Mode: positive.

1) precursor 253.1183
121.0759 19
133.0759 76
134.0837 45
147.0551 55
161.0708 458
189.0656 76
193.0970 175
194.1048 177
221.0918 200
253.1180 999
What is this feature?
Ion formula C12H17N2O4+; adduct and structure open. Confidence 1.00. RT = 5.5 min.
Fragment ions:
- 121.0759 = C7H9N2+ (C5H8O4 lost)
- 133.0759 = C8H9N2+ (C4H8O4 lost)
- 147.0551 = C8H7N2O+ (C4H10O3 lost)
- 161.0708 = C9H9N2O+ (C3H8O3 lost)
- 189.0656 = C10H9N2O2+ (C2H8O2 lost)
- 193.0970 = C10H13N2O2+ (C2H4O2 lost)
- 194.1048 = C10H14N2O2+•
- 221.0918 = C11H13N2O3+ (CH4O lost)
- 253.1180 = C12H17N2O4+ (precursor)

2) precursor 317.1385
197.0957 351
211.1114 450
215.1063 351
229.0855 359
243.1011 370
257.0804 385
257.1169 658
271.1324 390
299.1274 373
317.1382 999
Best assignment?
Ion formula C18H21O5+; adduct and structure open. Confidence 1.00. RT = 5.4 min.
Fragment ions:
- 197.0957 = C14H13O+ (C4H8O4 lost)
- 211.1114 = C15H15O+ (C3H6O4 lost)
- 215.1063 = C14H15O2+ (C4H6O3 lost)
- 229.0855 = C14H13O3+ (C4H8O2 lost)
- 243.1011 = C15H15O3+ (C3H6O2 lost)
- 257.0804 = C15H13O4+ (C3H8O lost)
- 257.1169 = C16H17O3+ (C2H4O2 lost)
- 271.1324 = C17H19O3+ (CH2O2 lost)
- 299.1274 = C18H19O4+ (H2O lost)
- 317.1382 = C18H21O5+ (precursor)

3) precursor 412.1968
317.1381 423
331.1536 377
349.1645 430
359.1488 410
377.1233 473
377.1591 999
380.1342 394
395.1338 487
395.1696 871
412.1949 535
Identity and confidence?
C20H30NO8+; most likely C20H26O8 as [M+NH4]+. No structure assigned. Confidence 0.96. RT = 5.7 min.
Fragment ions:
- 317.1381 = C18H21O5+ (C2H9NO3 lost)
- 331.1536 = C19H23O5+ (CH7NO3 lost)
- 349.1645 = C19H25O6+ (CH5NO2 lost)
- 359.1488 = C20H23O6+ (2 H2O + NH3 lost)
- 377.1591 = C20H25O7+ (H2O + NH3 lost)
- 395.1696 = C20H27O8+ (NH3 lost)
- 412.1949 = C20H30NO8+ (precursor)

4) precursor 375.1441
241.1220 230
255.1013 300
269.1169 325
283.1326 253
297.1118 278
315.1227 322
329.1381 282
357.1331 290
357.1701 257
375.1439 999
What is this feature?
Ion formula C20H23O7+; adduct and structure open. Confidence 1.00. RT = 5.6 min.
Fragment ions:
- 241.1220 = C16H17O2+ (C4H6O5 lost)
- 255.1013 = C16H15O3+ (C4H8O4 lost)
- 269.1169 = C17H17O3+ (C3H6O4 lost)
- 283.1326 = C18H19O3+ (C2H4O4 lost)
- 297.1118 = C18H17O4+ (C2H6O3 lost)
- 315.1227 = C18H19O5+ (C2H4O2 lost)
- 329.1381 = C19H21O5+ (CH2O2 lost)
- 357.1331 = C20H21O6+ (H2O lost)
- 375.1439 = C20H23O7+ (precursor)

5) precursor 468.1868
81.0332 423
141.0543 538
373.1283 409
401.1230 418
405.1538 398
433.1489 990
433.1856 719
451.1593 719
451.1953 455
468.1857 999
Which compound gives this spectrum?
Ion formula C22H30NO10+; adduct and structure open. Confidence 0.98. RT = 5.7 min.
Fragment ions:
- 81.0332 = C5H5O+
- 141.0543 = C7H9O3+
- 373.1283 = C20H21O7+ (C2H9NO3 lost)
- 401.1230 = C21H21O8+ (CH9NO2 lost)
- 405.1538 = C21H25O8+ (CH5NO2 lost)
- 433.1489 = C22H25O9+ (H2O + NH3 lost)
- 451.1593 = C22H27O10+ (NH3 lost)
- 468.1857 = C22H30NO10+ (precursor)

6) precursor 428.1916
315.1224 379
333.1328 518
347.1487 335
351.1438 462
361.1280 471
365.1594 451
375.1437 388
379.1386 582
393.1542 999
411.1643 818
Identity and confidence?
Ion formula C20H30NO9+; adduct and structure open. Confidence 1.00. RT = 5.9 min.
Fragment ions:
- 315.1224 = C18H19O5+ (C2H11NO4 lost)
- 333.1328 = C18H21O6+ (C2H9NO3 lost)
- 347.1487 = C19H23O6+ (CH7NO3 lost)
- 351.1438 = C18H23O7+ (C2H7NO2 lost)
- 361.1280 = C19H21O7+ (CH9NO2 lost)
- 365.1594 = C19H25O7+ (CH5NO2 lost)
- 375.1437 = C20H23O7+ (2 H2O + NH3 lost)
- 379.1386 = C19H23O8+ (CH7NO lost)
- 393.1542 = C20H25O8+ (H2O + NH3 lost)
- 411.1643 = C20H27O9+ (NH3 lost)

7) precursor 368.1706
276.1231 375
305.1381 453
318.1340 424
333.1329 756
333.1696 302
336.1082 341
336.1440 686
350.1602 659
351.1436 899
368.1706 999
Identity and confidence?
Ion formula C18H26NO7+; adduct and structure open. Confidence 1.00. RT = 5.6 min.
Fragment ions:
- 276.1231 = C15H18NO4+ (C3H8O3 lost)
- 305.1381 = C17H21O5+ (CH5NO2 lost)
- 333.1329 = C18H21O6+ (H2O + NH3 lost)
- 336.1440 = C17H22NO6+ (CH4O lost)
- 351.1436 = C18H23O7+ (NH3 lost)
- 368.1706 = C18H26NO7+ (precursor)

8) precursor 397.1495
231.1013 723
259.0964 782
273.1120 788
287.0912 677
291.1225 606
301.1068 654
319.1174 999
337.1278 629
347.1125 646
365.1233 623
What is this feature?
Ion formula C19H25O9+; adduct and structure open. Confidence 1.00. RT = 5.6 min.
Fragment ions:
- 231.1013 = C14H15O3+ (C5H10O6 lost)
- 259.0964 = C15H15O4+ (C4H10O5 lost)
- 273.1120 = C16H17O4+ (C3H8O5 lost)
- 287.0912 = C16H15O5+ (C3H10O4 lost)
- 291.1225 = C16H19O5+ (C3H6O4 lost)
- 301.1068 = C17H17O5+ (C2H8O4 lost)
- 319.1174 = C17H19O6+ (C2H6O3 lost)
- 337.1278 = C17H21O7+ (C2H4O2 lost)
- 347.1125 = C18H19O7+ (CH6O2 lost)
- 365.1233 = C18H21O8+ (CH4O lost)

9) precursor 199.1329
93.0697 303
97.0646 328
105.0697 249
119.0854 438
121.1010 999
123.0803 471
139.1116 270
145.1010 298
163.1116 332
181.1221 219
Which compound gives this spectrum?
C11H19O3+; most likely C11H18O3 as [M+H]+. No structure assigned. Confidence 0.88. RT = 5.9 min.
Fragment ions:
- 93.0697 = C7H9+ (C4H10O3 lost)
- 97.0646 = C6H9O+ (C5H10O2 lost)
- 105.0697 = C8H9+ (C3H10O3 lost)
- 119.0854 = C9H11+ (C2H8O3 lost)
- 121.1010 = C9H13+ (C2H6O3 lost)
- 123.0803 = C8H11O+ (C3H8O2 lost)
- 139.1116 = C9H15O+ (C2H4O2 lost)
- 145.1010 = C11H13+ (3 H2O lost)
- 163.1116 = C11H15O+ (2 H2O lost)
- 181.1221 = C11H17O2+ (H2O lost)

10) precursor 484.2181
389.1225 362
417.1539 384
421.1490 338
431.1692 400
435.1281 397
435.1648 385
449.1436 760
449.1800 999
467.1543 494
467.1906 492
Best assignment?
C23H34NO10+; most likely C23H30O10 as [M+NH4]+. No structure assigned. Confidence 0.96. RT = 5.7 min.
Fragment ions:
- 389.1225 = C20H21O8+ (C3H13NO2 lost)
- 417.1539 = C22H25O8+ (CH9NO2 lost)
- 421.1490 = C21H25O9+ (C2H9NO lost)
- 431.1692 = C23H27O8+ (2 H2O + NH3 lost)
- 435.1648 = C22H27O9+ (CH7NO lost)
- 449.1800 = C23H29O9+ (H2O + NH3 lost)
- 467.1906 = C23H31O10+ (NH3 lost)

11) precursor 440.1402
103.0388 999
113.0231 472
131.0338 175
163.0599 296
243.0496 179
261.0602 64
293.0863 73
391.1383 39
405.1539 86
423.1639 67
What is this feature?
C16H26NO13+; most likely C16H22O13 as [M+NH4]+. No structure assigned. Confidence 0.90. RT = 5.6 min.
Fragment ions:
- 103.0388 = C4H7O3+
- 113.0231 = C5H5O3+
- 131.0338 = C5H7O4+
- 163.0599 = C6H11O5+
- 243.0496 = C10H11O7+ (C6H15NO6 lost)
- 261.0602 = C10H13O8+ (C6H13NO5 lost)
- 293.0863 = C11H17O9+ (C5H9NO4 lost)

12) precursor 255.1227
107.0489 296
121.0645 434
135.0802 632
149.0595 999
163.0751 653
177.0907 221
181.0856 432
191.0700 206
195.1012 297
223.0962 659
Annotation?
C13H19O5+; most likely C13H18O5 as [M+H]+. No structure assigned. Confidence 0.85. RT = 5.8 min.
Fragment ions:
- 107.0489 = C7H7O+ (C6H12O4 lost)
- 121.0645 = C8H9O+ (C5H10O4 lost)
- 135.0802 = C9H11O+ (C4H8O4 lost)
- 149.0595 = C9H9O2+ (C4H10O3 lost)
- 163.0751 = C10H11O2+ (C3H8O3 lost)
- 177.0907 = C11H13O2+ (C2H6O3 lost)
- 181.0856 = C10H13O3+ (C3H6O2 lost)
- 191.0700 = C11H11O3+ (C2H8O2 lost)
- 195.1012 = C11H15O3+ (C2H4O2 lost)
- 223.0962 = C12H15O4+ (CH4O lost)

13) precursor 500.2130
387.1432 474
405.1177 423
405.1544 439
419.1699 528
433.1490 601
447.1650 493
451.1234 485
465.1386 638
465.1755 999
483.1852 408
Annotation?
C23H34NO11+; most likely C23H30O11 as [M+NH4]+. No structure assigned. Confidence 0.99. RT = 5.6 min.
Fragment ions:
- 387.1432 = C21H23O7+ (C2H11NO4 lost)
- 405.1177 = C20H21O9+ (C3H13NO2 lost)
- 405.1544 = C21H25O8+ (C2H9NO3 lost)
- 419.1699 = C22H27O8+ (CH7NO3 lost)
- 433.1490 = C22H25O9+ (CH9NO2 lost)
- 447.1650 = C23H27O9+ (2 H2O + NH3 lost)
- 465.1755 = C23H29O10+ (H2O + NH3 lost)
- 483.1852 = C23H31O11+ (NH3 lost)

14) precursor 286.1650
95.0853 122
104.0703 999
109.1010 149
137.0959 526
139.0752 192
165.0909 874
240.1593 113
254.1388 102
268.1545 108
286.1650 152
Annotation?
Ion formula C14H24NO5+; adduct and structure open. Confidence 0.99. RT = 5.6 min.
Fragment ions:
- 95.0853 = C7H11+ (C7H13NO5 lost)
- 104.0703 = C4H10NO2+ (C10H14O3 lost)
- 109.1010 = C8H13+ (C6H11NO5 lost)
- 137.0959 = C9H13O+ (C5H11NO4 lost)
- 139.0752 = C8H11O2+ (C6H13NO3 lost)
- 165.0909 = C10H13O2+ (C4H11NO3 lost)
- 240.1593 = C13H22NO3+ (CH2O2 lost)
- 254.1388 = C13H20NO4+ (CH4O lost)
- 268.1545 = C14H22NO4+ (H2O lost)
- 286.1650 = C14H24NO5+ (precursor)

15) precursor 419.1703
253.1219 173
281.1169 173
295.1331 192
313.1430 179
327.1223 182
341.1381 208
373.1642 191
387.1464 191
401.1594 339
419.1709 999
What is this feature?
Tentative composition C22H27O8+. Possibly formed in the source. Confidence 0.83. RT = 5.7 min.
Fragment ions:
- 253.1219 = C17H17O2+ (C5H10O6 lost)
- 281.1169 = C18H17O3+ (C4H10O5 lost)
- 295.1331 = C19H19O3+ (C3H8O5 lost)
- 313.1430 = C19H21O4+ (C3H6O4 lost)
- 327.1223 = C19H19O5+ (C3H8O3 lost)
- 341.1381 = C20H21O5+ (C2H6O3 lost)
- 373.1642 = C21H25O6+ (CH2O2 lost)
- 401.1594 = C22H25O7+ (H2O lost)
- 419.1709 = C22H27O8+ (precursor)

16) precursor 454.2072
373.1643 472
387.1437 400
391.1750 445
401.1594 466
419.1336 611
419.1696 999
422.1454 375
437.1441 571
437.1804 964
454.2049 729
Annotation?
Ion formula C22H32NO9+; adduct and structure open. Confidence 0.99. RT = 5.9 min.
Fragment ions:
- 373.1643 = C21H25O6+ (CH7NO3 lost)
- 387.1437 = C21H23O7+ (CH9NO2 lost)
- 391.1750 = C21H27O7+ (CH5NO2 lost)
- 401.1594 = C22H25O7+ (2 H2O + NH3 lost)
- 419.1696 = C22H27O8+ (H2O + NH3 lost)
- 437.1804 = C22H29O9+ (NH3 lost)
- 454.2049 = C22H32NO9+ (precursor)

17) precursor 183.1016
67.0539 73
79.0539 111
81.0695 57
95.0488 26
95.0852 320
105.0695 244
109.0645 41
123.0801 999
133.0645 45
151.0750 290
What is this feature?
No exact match. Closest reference: 2,6-Dimethoxy-4-methylphenol, COc1cc(C)cc(OC)c1O ([M+H]+ 169.0859), shifted by +14.0157 (+CH2). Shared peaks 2, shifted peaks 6. That gives C10H14O3 ([M+H]+). Most simply one more CH2 (methylated form or homolog), position undetermined. The link is tentative. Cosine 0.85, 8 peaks. RT = 5.7 min.
Fragment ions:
- 67.0539 = C5H7+ (C5H8O3 lost)
- 79.0539 = C6H7+ (C4H8O3 lost)
- 81.0695 = C6H9+ (C4H6O3 lost)
- 95.0488 = C6H7O+ (C4H8O2 lost)
- 95.0852 = C7H11+ (C3H4O3 lost)
- 105.0695 = C8H9+ (C2H6O3 lost)
- 109.0645 = C7H9O+ (C3H6O2 lost)
- 123.0801 = C8H11O+ (C2H4O2 lost)
- 151.0750 = C9H11O2+ (CH4O lost)

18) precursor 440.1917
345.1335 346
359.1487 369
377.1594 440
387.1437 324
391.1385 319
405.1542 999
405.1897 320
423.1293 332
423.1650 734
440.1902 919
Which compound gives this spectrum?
Ion formula C21H30NO9+; adduct and structure open. Confidence 1.00. RT = 5.5 min.
Fragment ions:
- 345.1335 = C19H21O6+ (C2H9NO3 lost)
- 359.1487 = C20H23O6+ (CH7NO3 lost)
- 377.1594 = C20H25O7+ (CH5NO2 lost)
- 387.1437 = C21H23O7+ (2 H2O + NH3 lost)
- 391.1385 = C20H23O8+ (CH7NO lost)
- 405.1542 = C21H25O8+ (H2O + NH3 lost)
- 423.1650 = C21H27O9+ (NH3 lost)
- 440.1902 = C21H30NO9+ (precursor)

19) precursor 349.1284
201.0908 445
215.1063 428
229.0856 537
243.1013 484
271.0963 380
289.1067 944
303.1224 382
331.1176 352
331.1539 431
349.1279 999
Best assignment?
Ion formula C18H21O7+; adduct and structure open. Confidence 1.00. RT = 5.4 min.
Fragment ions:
- 201.0908 = C13H13O2+ (C5H8O5 lost)
- 215.1063 = C14H15O2+ (C4H6O5 lost)
- 229.0856 = C14H13O3+ (C4H8O4 lost)
- 243.1013 = C15H15O3+ (C3H6O4 lost)
- 271.0963 = C16H15O4+ (C2H6O3 lost)
- 289.1067 = C16H17O5+ (C2H4O2 lost)
- 303.1224 = C17H19O5+ (CH2O2 lost)
- 331.1176 = C18H19O6+ (H2O lost)
- 349.1279 = C18H21O7+ (precursor)

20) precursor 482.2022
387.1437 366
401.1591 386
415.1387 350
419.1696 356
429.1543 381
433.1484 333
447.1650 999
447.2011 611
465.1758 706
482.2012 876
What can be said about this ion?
Ion formula C23H32NO10+; adduct and structure open. Confidence 1.00. RT = 5.8 min.
Fragment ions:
- 387.1437 = C21H23O7+ (C2H9NO3 lost)
- 401.1591 = C22H25O7+ (CH7NO3 lost)
- 415.1387 = C22H23O8+ (CH9NO2 lost)
- 419.1696 = C22H27O8+ (CH5NO2 lost)
- 429.1543 = C23H25O8+ (2 H2O + NH3 lost)
- 433.1484 = C22H25O9+ (CH7NO lost)
- 447.1650 = C23H27O9+ (H2O + NH3 lost)
- 465.1758 = C23H29O10+ (NH3 lost)
- 482.2012 = C23H32NO10+ (precursor)

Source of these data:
MS platform: Orbitrap Fusion Lumos
Preparation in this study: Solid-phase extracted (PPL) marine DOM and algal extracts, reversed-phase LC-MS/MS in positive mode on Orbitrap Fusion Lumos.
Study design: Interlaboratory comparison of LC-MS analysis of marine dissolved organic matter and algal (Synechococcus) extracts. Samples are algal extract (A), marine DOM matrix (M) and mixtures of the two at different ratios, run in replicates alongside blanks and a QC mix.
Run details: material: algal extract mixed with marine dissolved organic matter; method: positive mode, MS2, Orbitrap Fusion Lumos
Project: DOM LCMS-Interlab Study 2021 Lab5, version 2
